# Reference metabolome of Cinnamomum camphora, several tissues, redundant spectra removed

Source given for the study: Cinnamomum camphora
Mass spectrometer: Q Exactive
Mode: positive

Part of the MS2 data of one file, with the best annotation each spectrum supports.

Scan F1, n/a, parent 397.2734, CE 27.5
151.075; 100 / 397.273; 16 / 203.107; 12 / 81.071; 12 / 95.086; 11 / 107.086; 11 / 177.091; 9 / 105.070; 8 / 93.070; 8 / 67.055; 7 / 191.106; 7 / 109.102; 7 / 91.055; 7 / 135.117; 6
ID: Composition C26H37O3+; not identified further.
Assigned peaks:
  67.055 = C5H7+
  81.071 = C6H9+
  91.055 = C7H7+
  93.070 = C7H9+
  95.086 = C7H11+
  105.070 = C8H9+
  107.086 = C8H11+
  109.102 = C8H13+
  135.117 = C10H15+
  151.075 = C9H11O2+
  177.091 = C11H13O2+
  191.106 = C12H15O2+
  203.107 = C13H15O2+
  397.273 = C26H37O3+ precursor

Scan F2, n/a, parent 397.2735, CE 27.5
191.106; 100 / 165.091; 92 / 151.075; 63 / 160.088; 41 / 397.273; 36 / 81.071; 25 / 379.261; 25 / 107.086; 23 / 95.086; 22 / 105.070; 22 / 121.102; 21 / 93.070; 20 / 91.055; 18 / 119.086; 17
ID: Composition C26H37O3+; not identified further.
Assigned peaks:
  81.071 = C6H9+
  91.055 = C7H7+
  93.070 = C7H9+
  95.086 = C7H11+
  105.070 = C8H9+
  107.086 = C8H11+
  119.086 = C9H11+
  121.102 = C9H13+
  151.075 = C9H11O2+
  160.088 = C11H12O+•
  165.091 = C10H13O2+
  191.106 = C12H15O2+
  397.273 = C26H37O3+ precursor

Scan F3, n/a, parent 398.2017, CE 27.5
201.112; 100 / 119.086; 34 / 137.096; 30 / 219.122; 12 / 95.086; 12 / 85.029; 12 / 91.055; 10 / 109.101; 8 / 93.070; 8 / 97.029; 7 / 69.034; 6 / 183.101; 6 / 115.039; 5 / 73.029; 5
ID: C16H32NO10+; most likely C16H28O10 as [M+NH4]+. No structure assigned.
Assigned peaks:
  69.034 = C4H5O+
  73.029 = C3H5O2+
  85.029 = C4H5O2+
  91.055 = C7H7+
  93.070 = C7H9+
  95.086 = C7H11+
  97.029 = C5H5O2+
  109.101 = C8H13+
  115.039 = C5H7O3+
  119.086 = C9H11+
  137.096 = C9H13O+
  183.101 = C10H15O3+
  201.112 = C10H17O4+
  219.122 = C10H19O5+

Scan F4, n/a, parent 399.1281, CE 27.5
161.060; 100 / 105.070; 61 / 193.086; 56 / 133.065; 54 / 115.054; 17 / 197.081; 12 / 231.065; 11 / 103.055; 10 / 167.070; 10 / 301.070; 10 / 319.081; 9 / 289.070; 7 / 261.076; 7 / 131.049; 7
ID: C18H23O10+; most likely C18H22O10 as [M+H]+. No structure assigned.
Assigned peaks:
  103.055 = C8H7+
  105.070 = C8H9+
  115.054 = C9H7+
  131.049 = C9H7O+
  133.065 = C9H9O+
  161.060 = C10H9O2+
  167.070 = C9H11O3+
  193.086 = C11H13O3+
  197.081 = C10H13O4+
  231.065 = C13H11O4+
  261.076 = C14H13O5+
  301.070 = C16H13O6+ (loss of C2H10O4)
  319.081 = C16H15O7+ (loss of C2H8O3)

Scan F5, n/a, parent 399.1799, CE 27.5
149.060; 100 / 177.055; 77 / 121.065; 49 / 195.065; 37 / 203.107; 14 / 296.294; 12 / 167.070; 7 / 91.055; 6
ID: Composition C23H27O6+; not identified further.
Assigned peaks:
  91.055 = C7H7+
  121.065 = C8H9O+
  149.060 = C9H9O2+
  167.070 = C9H11O3+
  177.055 = C10H9O3+
  195.065 = C10H11O4+
  203.107 = C13H15O2+

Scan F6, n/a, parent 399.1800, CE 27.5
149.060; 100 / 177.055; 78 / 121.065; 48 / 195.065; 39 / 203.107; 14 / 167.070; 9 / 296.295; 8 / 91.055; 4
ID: Composition C23H27O6+; not identified further.
Assigned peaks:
  91.055 = C7H7+
  121.065 = C8H9O+
  149.060 = C9H9O2+
  167.070 = C9H11O3+
  177.055 = C10H9O3+
  195.065 = C10H11O4+
  203.107 = C13H15O2+

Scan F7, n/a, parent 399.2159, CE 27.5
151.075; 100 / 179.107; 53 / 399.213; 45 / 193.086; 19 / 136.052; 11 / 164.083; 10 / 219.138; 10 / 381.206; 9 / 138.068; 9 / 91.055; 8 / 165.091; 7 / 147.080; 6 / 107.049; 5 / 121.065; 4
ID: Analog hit: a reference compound | COc1ccc(CC(C)Oc2ccc(C=CC=O)cc2OC)cc1OC | [M+H]+ | delta +42.0470 | +C3H6. That gives C24H30O5 ([M+H]+). The formula is firmer than the structure.
Assigned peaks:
  91.055 = C7H7+
  107.049 = C7H7O+
  121.065 = C8H9O+
  136.052 = C8H8O2+•
  147.080 = C10H11O+
  151.075 = C9H11O2+
  164.083 = C10H12O2+•
  165.091 = C10H13O2+
  179.107 = C11H15O2+
  399.213 = C24H31O5+ precursor

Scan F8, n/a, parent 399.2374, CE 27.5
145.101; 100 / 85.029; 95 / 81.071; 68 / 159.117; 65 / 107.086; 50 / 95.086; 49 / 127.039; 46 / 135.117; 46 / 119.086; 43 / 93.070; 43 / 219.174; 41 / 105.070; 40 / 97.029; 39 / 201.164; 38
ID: Composition C21H35O7+; not identified further.
Assigned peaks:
  81.071 = C6H9+
  85.029 = C4H5O2+
  93.070 = C7H9+
  95.086 = C7H11+
  97.029 = C5H5O2+
  105.070 = C8H9+
  107.086 = C8H11+
  119.086 = C9H11+
  127.039 = C6H7O3+
  135.117 = C10H15+
  145.101 = C11H13+
  159.117 = C12H15+
  201.164 = C15H21+
  219.174 = C15H23O+

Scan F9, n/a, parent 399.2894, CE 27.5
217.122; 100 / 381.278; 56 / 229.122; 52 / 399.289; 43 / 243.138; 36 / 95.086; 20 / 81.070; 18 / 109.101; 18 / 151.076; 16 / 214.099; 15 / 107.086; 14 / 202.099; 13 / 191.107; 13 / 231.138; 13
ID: Composition C26H39O3+; not identified further.
Assigned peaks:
  81.070 = C6H9+
  95.086 = C7H11+
  107.086 = C8H11+
  109.101 = C8H13+
  151.076 = C9H11O2+
  191.107 = C12H15O2+
  202.099 = C13H14O2+•
  214.099 = C14H14O2+•
  217.122 = C14H17O2+
  229.122 = C15H17O2+
  231.138 = C15H19O2+
  243.138 = C16H19O2+
  381.278 = C26H37O2+ (loss of H2O)
  399.289 = C26H39O3+ precursor

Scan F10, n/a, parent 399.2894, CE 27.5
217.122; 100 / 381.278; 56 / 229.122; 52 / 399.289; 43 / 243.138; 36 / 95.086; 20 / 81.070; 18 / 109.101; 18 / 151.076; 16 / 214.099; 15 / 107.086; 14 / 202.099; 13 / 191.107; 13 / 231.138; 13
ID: Composition C26H39O3+; not identified further.
Assigned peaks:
  81.070 = C6H9+
  95.086 = C7H11+
  107.086 = C8H11+
  109.101 = C8H13+
  151.076 = C9H11O2+
  191.107 = C12H15O2+
  202.099 = C13H14O2+•
  214.099 = C14H14O2+•
  217.122 = C14H17O2+
  229.122 = C15H17O2+
  231.138 = C15H19O2+
  243.138 = C16H19O2+
  381.278 = C26H37O2+ (loss of H2O)
  399.289 = C26H39O3+ precursor

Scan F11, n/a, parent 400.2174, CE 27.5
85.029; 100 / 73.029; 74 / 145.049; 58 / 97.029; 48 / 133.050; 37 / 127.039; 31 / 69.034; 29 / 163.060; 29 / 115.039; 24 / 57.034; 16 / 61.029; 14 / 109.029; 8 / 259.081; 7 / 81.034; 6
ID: C16H34NO10+; most likely C16H30O10 as [M+NH4]+. No structure assigned.
Assigned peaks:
  57.034 = C3H5O+
  61.029 = C2H5O2+
  69.034 = C4H5O+
  73.029 = C3H5O2+
  81.034 = C5H5O+
  85.029 = C4H5O2+
  97.029 = C5H5O2+
  109.029 = C6H5O2+
  115.039 = C5H7O3+
  127.039 = C6H7O3+
  133.050 = C5H9O4+
  145.049 = C6H9O4+
  163.060 = C6H11O5+
Chance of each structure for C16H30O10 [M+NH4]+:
  0.10 CC(C)CCOC1OC(COC2OCC(O)C(O)C2O)C(O)C(O)C1O
  0.08 CCCCCOC1OC(COC2OCC(O)C(O)C2O)C(O)C(O)C1O (in silico)
  0.82 other

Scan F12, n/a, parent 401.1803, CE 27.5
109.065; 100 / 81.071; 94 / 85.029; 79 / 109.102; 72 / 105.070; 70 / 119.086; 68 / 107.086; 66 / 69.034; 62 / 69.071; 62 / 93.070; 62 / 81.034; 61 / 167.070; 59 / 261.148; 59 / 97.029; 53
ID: C19H29O9+; most likely C19H28O9 as [M+H]+. No structure assigned.
Assigned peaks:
  69.034 = C4H5O+
  69.071 = C5H9+
  81.034 = C5H5O+
  81.071 = C6H9+
  85.029 = C4H5O2+
  93.070 = C7H9+
  97.029 = C5H5O2+
  105.070 = C8H9+
  107.086 = C8H11+
  109.065 = C7H9O+
  109.102 = C8H13+
  119.086 = C9H11+
  167.070 = C9H11O3+
  261.148 = C16H21O3+

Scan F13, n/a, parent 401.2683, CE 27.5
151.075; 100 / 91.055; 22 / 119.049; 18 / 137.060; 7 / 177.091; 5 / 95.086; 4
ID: Composition C25H37O4+; not identified further.
Assigned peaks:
  91.055 = C7H7+
  95.086 = C7H11+
  119.049 = C8H7O+
  137.060 = C8H9O2+
  151.075 = C9H11O2+
  177.091 = C11H13O2+

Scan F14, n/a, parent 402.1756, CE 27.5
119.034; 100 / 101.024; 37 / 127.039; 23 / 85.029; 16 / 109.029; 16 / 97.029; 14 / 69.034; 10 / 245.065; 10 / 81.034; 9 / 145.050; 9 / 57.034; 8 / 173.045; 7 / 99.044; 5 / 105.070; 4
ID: C18H28NO9+; most likely C18H24O9 as [M+NH4]+. No structure assigned.
Assigned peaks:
  57.034 = C3H5O+
  69.034 = C4H5O+
  81.034 = C5H5O+
  85.029 = C4H5O2+
  97.029 = C5H5O2+
  99.044 = C5H7O2+
  101.024 = C4H5O3+
  105.070 = C8H9+
  109.029 = C6H5O2+
  119.034 = C4H7O4+
  127.039 = C6H7O3+
  145.050 = C6H9O4+
  173.045 = C7H9O5+
  245.065 = C10H13O7+
Chance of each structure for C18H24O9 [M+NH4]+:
  0.19 COC(=O)CC(=O)OCC1OC(OCCc2ccccc2)C(O)C(O)C1O (in silico)
  0.81 other

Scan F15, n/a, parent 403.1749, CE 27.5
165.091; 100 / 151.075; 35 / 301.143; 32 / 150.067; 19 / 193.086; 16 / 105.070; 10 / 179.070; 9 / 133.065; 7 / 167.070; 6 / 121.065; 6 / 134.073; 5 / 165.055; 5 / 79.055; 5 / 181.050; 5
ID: C22H27O7+; most likely C22H26O7 as [M+H]+. No structure assigned.
Assigned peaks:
  79.055 = C6H7+
  105.070 = C8H9+
  121.065 = C8H9O+
  133.065 = C9H9O+
  150.067 = C9H10O2+•
  151.075 = C9H11O2+
  165.055 = C9H9O3+
  165.091 = C10H13O2+
  167.070 = C9H11O3+
  179.070 = C10H11O3+
  181.050 = C9H9O4+
  193.086 = C11H13O3+
  301.143 = C18H21O4+

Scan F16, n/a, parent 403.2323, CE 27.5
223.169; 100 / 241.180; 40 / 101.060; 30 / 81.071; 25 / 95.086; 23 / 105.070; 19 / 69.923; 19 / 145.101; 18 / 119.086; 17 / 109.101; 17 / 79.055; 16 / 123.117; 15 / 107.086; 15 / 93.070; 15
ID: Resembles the [M+H]+ spectrum of 3,5,5-Trimethyl-4-[3-(beta-D-glucopyranosyloxy)butyl]-2-cyclohexene-1-one (CC1=CC(=O)CC(C)(C)C1CCC(C)OC1OC(CO)C(O)C(O)C1O, m/z 373.2221); the precursor differs by +CH2O. Likely C20H34O8, observed as [M+H]+. The scaffold is a hypothesis.
Assigned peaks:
  79.055 = C6H7+
  81.071 = C6H9+
  93.070 = C7H9+
  95.086 = C7H11+
  101.060 = C5H9O2+
  105.070 = C8H9+
  107.086 = C8H11+
  109.101 = C8H13+
  119.086 = C9H11+
  123.117 = C9H15+
  145.101 = C11H13+
  223.169 = C14H23O2+
  241.180 = C14H25O3+

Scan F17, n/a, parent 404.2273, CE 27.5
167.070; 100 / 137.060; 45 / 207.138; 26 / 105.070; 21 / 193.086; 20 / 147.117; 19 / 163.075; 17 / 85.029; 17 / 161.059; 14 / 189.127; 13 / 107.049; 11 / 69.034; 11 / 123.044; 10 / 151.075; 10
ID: C19H34NO8+; most likely C19H30O8 as [M+NH4]+. No structure assigned.
Assigned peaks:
  69.034 = C4H5O+
  85.029 = C4H5O2+
  105.070 = C8H9+
  107.049 = C7H7O+
  123.044 = C7H7O2+
  137.060 = C8H9O2+
  147.117 = C11H15+
  151.075 = C9H11O2+
  161.059 = C10H9O2+
  163.075 = C10H11O2+
  167.070 = C9H11O3+
  189.127 = C13H17O+
  193.086 = C11H13O3+
  207.138 = C13H19O2+

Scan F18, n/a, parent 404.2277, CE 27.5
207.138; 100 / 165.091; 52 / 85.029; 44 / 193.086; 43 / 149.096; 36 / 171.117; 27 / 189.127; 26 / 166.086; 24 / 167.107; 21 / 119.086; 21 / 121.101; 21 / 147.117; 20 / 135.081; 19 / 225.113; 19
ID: Tentative composition C19H34NO8+.
Assigned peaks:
  85.029 = C4H5O2+
  119.086 = C9H11+
  121.101 = C9H13+
  135.081 = C9H11O+
  147.117 = C11H15+
  149.096 = C10H13O+
  165.091 = C10H13O2+
  166.086 = C9H12NO2+
  167.107 = C10H15O2+
  171.117 = C13H15+
  189.127 = C13H17O+
  193.086 = C11H13O3+
  207.138 = C13H19O2+
  225.113 = C12H17O4+

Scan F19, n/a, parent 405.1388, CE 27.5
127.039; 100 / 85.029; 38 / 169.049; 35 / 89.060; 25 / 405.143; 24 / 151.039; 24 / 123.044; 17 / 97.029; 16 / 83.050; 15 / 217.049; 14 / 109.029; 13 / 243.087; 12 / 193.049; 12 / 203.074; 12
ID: C17H25O11+; most likely C17H24O11 as [M+H]+. No structure assigned.
Assigned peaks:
  83.050 = C5H7O+
  85.029 = C4H5O2+
  89.060 = C4H9O2+
  97.029 = C5H5O2+
  109.029 = C6H5O2+
  123.044 = C7H7O2+
  127.039 = C6H7O3+
  151.039 = C8H7O3+
  169.049 = C8H9O4+
  193.049 = C10H9O4+
  217.049 = C12H9O4+
  243.087 = C11H15O6+
  405.143 = C17H25O11+ precursor

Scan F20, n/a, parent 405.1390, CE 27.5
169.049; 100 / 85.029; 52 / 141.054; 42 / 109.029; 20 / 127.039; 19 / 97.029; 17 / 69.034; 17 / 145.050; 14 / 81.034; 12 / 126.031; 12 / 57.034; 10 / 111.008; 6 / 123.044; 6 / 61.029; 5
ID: C17H25O11+; most likely C17H24O11 as [M+H]+. No structure assigned.
Assigned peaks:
  57.034 = C3H5O+
  61.029 = C2H5O2+
  69.034 = C4H5O+
  81.034 = C5H5O+
  85.029 = C4H5O2+
  97.029 = C5H5O2+
  109.029 = C6H5O2+
  111.008 = C5H3O3+
  123.044 = C7H7O2+
  126.031 = C6H6O3+•
  127.039 = C6H7O3+
  141.054 = C7H9O3+
  145.050 = C6H9O4+
  169.049 = C8H9O4+

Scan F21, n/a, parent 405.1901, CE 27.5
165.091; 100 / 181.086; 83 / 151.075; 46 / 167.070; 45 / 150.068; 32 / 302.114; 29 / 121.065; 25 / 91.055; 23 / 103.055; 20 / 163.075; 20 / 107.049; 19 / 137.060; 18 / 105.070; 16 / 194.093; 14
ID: C22H29O7+; most likely C22H28O7 as [M+H]+. No structure assigned.
Assigned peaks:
  91.055 = C7H7+
  103.055 = C8H7+
  105.070 = C8H9+
  107.049 = C7H7O+
  121.065 = C8H9O+
  137.060 = C8H9O2+
  150.068 = C9H10O2+•
  151.075 = C9H11O2+
  163.075 = C10H11O2+
  165.091 = C10H13O2+
  167.070 = C9H11O3+
  181.086 = C10H13O3+
  194.093 = C11H14O3+•
  302.114 = C17H18O5+•

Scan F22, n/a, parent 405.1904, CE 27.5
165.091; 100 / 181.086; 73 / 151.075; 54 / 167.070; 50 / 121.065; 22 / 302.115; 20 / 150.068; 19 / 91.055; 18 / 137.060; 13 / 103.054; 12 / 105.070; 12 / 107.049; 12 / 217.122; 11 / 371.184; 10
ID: C22H29O7+; most likely C22H28O7 as [M+H]+. No structure assigned.
Assigned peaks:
  91.055 = C7H7+
  103.054 = C8H7+
  105.070 = C8H9+
  107.049 = C7H7O+
  121.065 = C8H9O+
  137.060 = C8H9O2+
  150.068 = C9H10O2+•
  151.075 = C9H11O2+
  165.091 = C10H13O2+
  167.070 = C9H11O3+
  181.086 = C10H13O3+
  217.122 = C14H17O2+
  302.115 = C17H18O5+•

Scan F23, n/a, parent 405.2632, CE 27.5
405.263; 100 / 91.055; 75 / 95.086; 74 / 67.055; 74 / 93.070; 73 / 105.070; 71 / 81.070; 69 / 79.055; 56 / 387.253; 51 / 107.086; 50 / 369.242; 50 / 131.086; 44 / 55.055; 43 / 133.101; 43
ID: Composition C24H37O5+; not identified further.
Assigned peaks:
  55.055 = C4H7+
  67.055 = C5H7+
  79.055 = C6H7+
  81.070 = C6H9+
  91.055 = C7H7+
  93.070 = C7H9+
  95.086 = C7H11+
  105.070 = C8H9+
  107.086 = C8H11+
  131.086 = C10H11+
  133.101 = C10H13+
  369.242 = C24H33O3+ (loss of 2 H2O)
  387.253 = C24H35O4+ (loss of H2O)
  405.263 = C24H37O5+ precursor

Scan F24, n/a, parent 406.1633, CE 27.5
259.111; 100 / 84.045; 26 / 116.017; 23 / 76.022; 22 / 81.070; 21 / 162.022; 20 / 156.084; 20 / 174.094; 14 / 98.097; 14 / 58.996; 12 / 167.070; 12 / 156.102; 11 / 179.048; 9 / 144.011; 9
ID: C16H28N3O7S+; most likely C16H27N3O7S as [M+H]+. No structure assigned. Class: Carboxylic acids and derivatives.
Assigned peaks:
  58.996 = C2H3S+
  76.022 = C2H6NS+
  81.070 = C6H9+
  84.045 = C4H6NO+
  98.097 = C6H12N+
  116.017 = C4H6NOS+
  144.011 = C5H6NO2S+
  156.084 = C8H14NS+
  156.102 = C8H14NO2+
  162.022 = C5H8NO3S+
  167.070 = C9H11O3+
  174.094 = C8H16NOS+
  179.048 = C5H11N2O3S+
  259.111 = C11H19N2O3S+
Chance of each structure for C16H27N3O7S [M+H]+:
  0.30 CCCC(CC=O)SCC(NC(=O)CCC(N)C(=O)O)C(=O)NCC(=O)O
  0.70 other

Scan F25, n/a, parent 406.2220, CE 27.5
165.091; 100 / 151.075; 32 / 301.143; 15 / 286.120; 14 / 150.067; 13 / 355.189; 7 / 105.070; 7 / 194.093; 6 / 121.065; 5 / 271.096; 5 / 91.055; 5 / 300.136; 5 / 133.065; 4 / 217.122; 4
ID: C22H32NO6+; most likely C22H28O6 as [M+NH4]+. No structure assigned.
Assigned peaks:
  91.055 = C7H7+
  105.070 = C8H9+
  121.065 = C8H9O+
  133.065 = C9H9O+
  150.067 = C9H10O2+•
  151.075 = C9H11O2+
  165.091 = C10H13O2+
  217.122 = C14H17O2+
  286.120 = C17H18O4+•
  301.143 = C18H21O4+

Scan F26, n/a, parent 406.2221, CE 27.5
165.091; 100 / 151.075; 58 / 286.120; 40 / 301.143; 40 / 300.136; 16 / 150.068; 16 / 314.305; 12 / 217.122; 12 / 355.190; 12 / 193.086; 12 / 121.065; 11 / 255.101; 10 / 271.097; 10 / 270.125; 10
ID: C22H32NO6+; most likely C22H28O6 as [M+NH4]+. No structure assigned.
Assigned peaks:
  121.065 = C8H9O+
  150.068 = C9H10O2+•
  151.075 = C9H11O2+
  165.091 = C10H13O2+
  193.086 = C11H13O3+
  217.122 = C14H17O2+
  286.120 = C17H18O4+•
  300.136 = C18H20O4+•
  301.143 = C18H21O4+

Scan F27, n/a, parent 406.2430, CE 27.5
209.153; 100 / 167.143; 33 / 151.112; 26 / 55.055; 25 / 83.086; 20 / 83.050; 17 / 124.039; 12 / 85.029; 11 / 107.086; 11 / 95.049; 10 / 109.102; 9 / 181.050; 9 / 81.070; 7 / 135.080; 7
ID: C19H36NO8+; most likely C19H32O8 as [M+NH4]+. No structure assigned.
Assigned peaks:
  55.055 = C4H7+
  81.070 = C6H9+
  83.050 = C5H7O+
  83.086 = C6H11+
  85.029 = C4H5O2+
  95.049 = C6H7O+
  107.086 = C8H11+
  109.102 = C8H13+
  135.080 = C9H11O+
  151.112 = C10H15O+
  167.143 = C11H19O+
  181.050 = C9H9O4+
  209.153 = C13H21O2+

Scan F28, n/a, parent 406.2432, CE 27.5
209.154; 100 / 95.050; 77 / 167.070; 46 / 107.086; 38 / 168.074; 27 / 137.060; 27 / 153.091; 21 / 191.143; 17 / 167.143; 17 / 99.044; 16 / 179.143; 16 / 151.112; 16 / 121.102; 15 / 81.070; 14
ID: C19H36NO8+; most likely C19H32O8 as [M+NH4]+. No structure assigned.
Assigned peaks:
  81.070 = C6H9+
  95.050 = C6H7O+
  99.044 = C5H7O2+
  107.086 = C8H11+
  121.102 = C9H13+
  137.060 = C8H9O2+
  151.112 = C10H15O+
  153.091 = C9H13O2+
  167.070 = C9H11O3+
  167.143 = C11H19O+
  179.143 = C12H19O+
  191.143 = C13H19O+
  209.154 = C13H21O2+

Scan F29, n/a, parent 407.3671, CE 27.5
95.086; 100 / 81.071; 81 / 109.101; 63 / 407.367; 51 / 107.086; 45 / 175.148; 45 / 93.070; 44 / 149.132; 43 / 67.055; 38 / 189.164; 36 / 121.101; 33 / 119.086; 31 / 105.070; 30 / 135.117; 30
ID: Composition C30H47+; not identified further.
Assigned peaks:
  67.055 = C5H7+
  81.071 = C6H9+
  93.070 = C7H9+
  95.086 = C7H11+
  105.070 = C8H9+
  107.086 = C8H11+
  109.101 = C8H13+
  119.086 = C9H11+
  121.101 = C9H13+
  135.117 = C10H15+
  149.132 = C11H17+
  175.148 = C13H19+
  189.164 = C14H21+
  407.367 = C30H47+ precursor

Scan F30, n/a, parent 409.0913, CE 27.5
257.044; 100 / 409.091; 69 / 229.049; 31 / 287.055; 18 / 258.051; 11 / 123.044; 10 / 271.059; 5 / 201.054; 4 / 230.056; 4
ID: C22H17O8+; most likely C22H16O8 as [M+H]+. No structure assigned.
Assigned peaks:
  123.044 = C7H7O2+
  201.054 = C12H9O3+
  229.049 = C13H9O4+
  257.044 = C14H9O5+
  287.055 = C15H11O6+
  409.091 = C22H17O8+ precursor
Chance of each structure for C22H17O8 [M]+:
  0.14 Oc1cc(O)c2cc3c4c(c(O)cc3[o+]c2c1)CC(O)C(c1ccc(O)c(O)c1)O4
  0.86 other

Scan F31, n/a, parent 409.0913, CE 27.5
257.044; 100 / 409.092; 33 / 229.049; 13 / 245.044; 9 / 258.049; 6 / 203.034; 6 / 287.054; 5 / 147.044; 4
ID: C22H17O8+; most likely C22H16O8 as [M+H]+. No structure assigned.
Assigned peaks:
  147.044 = C9H7O2+
  203.034 = C11H7O4+
  229.049 = C13H9O4+
  245.044 = C13H9O5+
  257.044 = C14H9O5+
  287.054 = C15H11O6+
  409.092 = C22H17O8+ precursor
Chance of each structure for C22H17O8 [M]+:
  0.14 Oc1cc(O)c2cc3c4c(c(O)cc3[o+]c2c1)CC(O)C(c1ccc(O)c(O)c1)O4
  0.86 other

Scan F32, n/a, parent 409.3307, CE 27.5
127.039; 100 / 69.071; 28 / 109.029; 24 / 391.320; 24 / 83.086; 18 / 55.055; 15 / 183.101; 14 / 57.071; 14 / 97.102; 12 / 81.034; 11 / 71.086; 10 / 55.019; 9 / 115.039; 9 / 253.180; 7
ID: Composition C25H45O4+; not identified further.
Assigned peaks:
  55.019 = C3H3O+
  55.055 = C4H7+
  57.071 = C4H9+
  69.071 = C5H9+
  71.086 = C5H11+
  81.034 = C5H5O+
  83.086 = C6H11+
  97.102 = C7H13+
  109.029 = C6H5O2+
  115.039 = C5H7O3+
  127.039 = C6H7O3+
  183.101 = C10H15O3+
  253.180 = C15H25O3+
  391.320 = C25H43O3+ (loss of H2O)

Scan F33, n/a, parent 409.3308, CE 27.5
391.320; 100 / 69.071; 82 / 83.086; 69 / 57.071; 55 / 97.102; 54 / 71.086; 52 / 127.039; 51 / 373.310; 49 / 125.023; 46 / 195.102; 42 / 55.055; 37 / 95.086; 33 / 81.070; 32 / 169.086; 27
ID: Composition C25H45O4+; not identified further.
Assigned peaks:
  55.055 = C4H7+
  57.071 = C4H9+
  69.071 = C5H9+
  71.086 = C5H11+
  81.070 = C6H9+
  83.086 = C6H11+
  95.086 = C7H11+
  97.102 = C7H13+
  125.023 = C6H5O3+
  127.039 = C6H7O3+
  169.086 = C9H13O3+
  195.102 = C11H15O3+
  373.310 = C25H41O2+ (loss of 2 H2O)
  391.320 = C25H43O3+ (loss of H2O)
Chance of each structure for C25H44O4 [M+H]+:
  0.05 CCC(C)CC(C)CC(C)CC(C)C=C(C)C=C(C)CC(C)C(C(=O)O)C(=O)O
  0.05 3-prop-2-enoxycarbonylhenicos-5-enoic acid, C=CCOC(=O)C(CC=CCCCCCCCCCCCCCCC)CC(=O)O
  0.90 other
